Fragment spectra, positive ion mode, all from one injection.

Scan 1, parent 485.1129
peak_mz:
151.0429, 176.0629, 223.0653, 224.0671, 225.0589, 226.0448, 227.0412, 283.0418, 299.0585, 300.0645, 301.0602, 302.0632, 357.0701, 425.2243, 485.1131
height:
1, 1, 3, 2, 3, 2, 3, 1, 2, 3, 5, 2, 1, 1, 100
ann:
C5H11O3S+, -, -, C10H10F3NNa+, C11H13O3S+, C12H7F2NNa+, -, -, -, -, -, -, -, -, C23H21F3N2NaO3S+ (precursor)
ID: The ion is C23H21F3N2NaO3S+. This ion alone may not settle the call. Retention time: 5.7 min.

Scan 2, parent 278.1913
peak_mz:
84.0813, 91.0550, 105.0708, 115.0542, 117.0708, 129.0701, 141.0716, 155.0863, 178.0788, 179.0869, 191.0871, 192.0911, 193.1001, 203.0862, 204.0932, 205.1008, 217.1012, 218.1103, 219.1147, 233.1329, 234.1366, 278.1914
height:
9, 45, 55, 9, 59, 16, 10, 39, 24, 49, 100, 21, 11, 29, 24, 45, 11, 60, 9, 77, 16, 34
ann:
C5H10N+, C7H7+, C8H9+, C9H7+, C9H9+, C10H9+, C11H9+, C12H11+, C14H10+•, C14H11+ loss of C6H13N, C15H11+ loss of C5H13N, -, -, -, -, -, -, C17H14+•, -, C18H17+ loss of C2H7N, -, C20H24N+ (precursor)
ID: The ion is C20H24N+. Likely class: Dibenzocycloheptenes. Retention time: 3.8 min.

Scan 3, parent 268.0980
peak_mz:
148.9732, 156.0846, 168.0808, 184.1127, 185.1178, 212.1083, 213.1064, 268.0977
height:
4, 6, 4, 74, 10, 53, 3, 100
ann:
-, -, C12H10N+, C13H14N+ loss of C3O3, -, C14H14NO+ loss of C2O2, -, C16H14NO3+ (precursor)
ID: The ion is C16H14NO3+. Likely class: Coumarins and derivatives. May be an in-source fragment. Retention time: 4.4 min.

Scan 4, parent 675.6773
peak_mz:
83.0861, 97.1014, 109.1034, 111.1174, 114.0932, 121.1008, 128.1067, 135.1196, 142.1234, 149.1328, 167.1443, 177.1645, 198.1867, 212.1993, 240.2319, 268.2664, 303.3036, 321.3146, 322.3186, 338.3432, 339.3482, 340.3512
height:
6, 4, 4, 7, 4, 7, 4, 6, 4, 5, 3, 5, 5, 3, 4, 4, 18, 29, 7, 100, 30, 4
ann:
C6H11+, C7H13+, -, C8H15+, C6H12NO+, -, -, -, C8H16NO+, C11H17+, -, C13H21+, C12H24NO+, -, -, -, C17H39N2O2+, -, -, C22H44NO+, -, -
ID: The ion is C44H87N2O2+. Likely class: Fatty Acyls. Retention time: 6.8 min.

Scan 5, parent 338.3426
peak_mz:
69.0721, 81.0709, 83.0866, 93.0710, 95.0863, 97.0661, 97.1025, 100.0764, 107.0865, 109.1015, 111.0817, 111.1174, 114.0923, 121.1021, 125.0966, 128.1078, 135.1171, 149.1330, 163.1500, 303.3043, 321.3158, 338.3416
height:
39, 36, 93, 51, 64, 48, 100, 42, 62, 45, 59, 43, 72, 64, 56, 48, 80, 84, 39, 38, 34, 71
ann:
-, C6H9+, C6H11+, C7H9+, C7H11+, C6H9O+, C7H13+, C5H10NO+, C8H11+, C8H13+, C7H11O+, C8H15+, C6H12NO+, C9H13+, C8H13O+, C7H14NO+, C10H15+, C11H17+, C12H19+, -, C22H41O+ loss of NH3, C22H44NO+ (precursor)
ID: The ion is C22H44NO+. Likely class: Fatty Acyls. Retention time: 6.8 min.

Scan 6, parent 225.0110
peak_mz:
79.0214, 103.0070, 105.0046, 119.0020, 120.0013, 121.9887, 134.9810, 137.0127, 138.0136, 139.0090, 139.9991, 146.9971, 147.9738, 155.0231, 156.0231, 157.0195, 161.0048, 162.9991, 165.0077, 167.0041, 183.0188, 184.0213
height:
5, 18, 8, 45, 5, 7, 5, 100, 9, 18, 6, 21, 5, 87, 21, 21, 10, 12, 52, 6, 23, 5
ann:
C2H7OS+, -, -, C4H4KN2+, -, -, -, C4H6KN2O+ loss of C3H4OS, -, C6H5NOS+•, -, C5H4KN2O+ loss of C2H6OS, -, C4H8KN2O2+ loss of C3H2S, -, C6H7NO2S+•, -, -, C5H6KN2O2+ loss of C2H4S, C5H8KN2S+ loss of C2H2O2, -, -
ID: Likely formula C7H10N2O2S ([M+K]+, ion C7H10KN2O2S+). Retention time: 0.3 min.

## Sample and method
Acquired on: impact HD
Sample metadata: run type: standard
Study: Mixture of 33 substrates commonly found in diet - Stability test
Keywords: chemical standards, food compounds
